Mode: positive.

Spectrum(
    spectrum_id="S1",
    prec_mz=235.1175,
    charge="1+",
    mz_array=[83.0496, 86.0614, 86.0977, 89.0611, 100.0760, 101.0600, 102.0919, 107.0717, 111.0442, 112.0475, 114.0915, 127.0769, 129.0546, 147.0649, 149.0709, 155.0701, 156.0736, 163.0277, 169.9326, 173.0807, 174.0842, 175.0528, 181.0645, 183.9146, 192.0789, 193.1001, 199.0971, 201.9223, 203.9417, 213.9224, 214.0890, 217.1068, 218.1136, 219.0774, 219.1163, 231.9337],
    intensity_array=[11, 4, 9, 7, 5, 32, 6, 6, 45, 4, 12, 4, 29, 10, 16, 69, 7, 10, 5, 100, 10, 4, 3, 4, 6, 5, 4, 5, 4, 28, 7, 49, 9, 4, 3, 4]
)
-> C10H19O6+; most likely C10H18O6 as [M+H]+. No structure assigned. (p = 0.99). RT = 2.0 min.
Ranked candidates for C10H18O6 [M+H]+: 6-[2-(2-hydroxyethoxy)ethoxy]-6-oxohexanoic acid, O=C(O)CCCCC(=O)OCCOCCO: 0.10 | bis(2-hydroxyethyl) hexanedioate, O=C(CCCCC(=O)OCCO)OCCO: 0.06 | something else: 0.84
Peak formulas, by exact mass: 217.1068: C10H17O5+ (H2O lost) | 199.0971: C10H15O4+ (2 H2O lost) | 147.0649: C6H11O4+ (C4H8O2 lost) | 129.0546: C6H9O3+ | 111.0442: C6H7O2+ | 107.0717: C4H11O3+ | 101.0600: C5H9O2+ | 89.0611: C4H9O2+ | 83.0496: C5H7O+

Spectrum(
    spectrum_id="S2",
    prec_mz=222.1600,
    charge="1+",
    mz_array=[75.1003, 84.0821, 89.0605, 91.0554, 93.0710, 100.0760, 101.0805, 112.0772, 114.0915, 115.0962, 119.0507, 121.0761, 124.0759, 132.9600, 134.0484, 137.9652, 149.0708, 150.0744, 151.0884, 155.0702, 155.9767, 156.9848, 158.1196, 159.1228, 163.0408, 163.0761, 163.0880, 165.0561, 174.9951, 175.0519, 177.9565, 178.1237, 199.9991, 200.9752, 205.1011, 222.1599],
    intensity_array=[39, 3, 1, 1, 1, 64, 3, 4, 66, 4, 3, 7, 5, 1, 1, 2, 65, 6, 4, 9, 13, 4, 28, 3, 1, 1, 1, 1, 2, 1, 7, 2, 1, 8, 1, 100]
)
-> C12H20N3O+; most likely C12H19N3O as [M+H]+. No structure assigned. Likely class: Benzene and substituted derivatives. (p = 0.97). RT = 2.1 min.
Peak formulas, by exact mass: 222.1599: C12H20N3O+ (precursor) | 151.0884: C8H11N2O+ (C4H9N lost) | 149.0708: C8H9N2O+ (C4H11N lost) | 124.0759: C7H10NO+ (C5H10N2 lost) | 121.0761: C7H9N2+ | 119.0507: C8H7O+ | 114.0915: C6H12NO+ | 112.0772: C6H10NO+ | 100.0760: C5H10NO+

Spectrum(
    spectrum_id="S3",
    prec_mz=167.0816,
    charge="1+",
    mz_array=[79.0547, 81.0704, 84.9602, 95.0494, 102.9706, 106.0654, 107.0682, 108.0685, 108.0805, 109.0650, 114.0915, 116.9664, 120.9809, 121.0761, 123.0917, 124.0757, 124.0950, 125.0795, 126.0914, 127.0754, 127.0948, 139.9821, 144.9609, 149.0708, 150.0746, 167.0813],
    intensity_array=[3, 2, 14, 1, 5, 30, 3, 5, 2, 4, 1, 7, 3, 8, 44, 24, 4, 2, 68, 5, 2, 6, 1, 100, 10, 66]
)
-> C8H11N2O2+; most likely C8H10N2O2 as [M+H]+. No structure assigned. (p = 0.93). RT = 2.0 min.
Peak formulas, by exact mass: 167.0813: C8H11N2O2+ (precursor) | 149.0708: C8H9N2O+ (H2O lost) | 127.0754: C7H11O2+ (CN2 lost) | 124.0757: C7H10NO+ (HNCO lost) | 123.0917: C7H11N2+ (CO2 lost) | 121.0761: C7H9N2+ (CH2O2 lost) | 106.0654: C7H8N+ (CH3NO2 lost)

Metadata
Organism: Homo sapiens
Acquired on: Q Exactive
Study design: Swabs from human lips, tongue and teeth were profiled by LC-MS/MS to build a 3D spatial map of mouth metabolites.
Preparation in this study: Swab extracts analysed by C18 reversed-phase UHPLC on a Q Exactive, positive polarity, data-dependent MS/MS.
Method: C18 RP-UHPLC, Q Exactive, positive mode
Material: mouth swab
Title: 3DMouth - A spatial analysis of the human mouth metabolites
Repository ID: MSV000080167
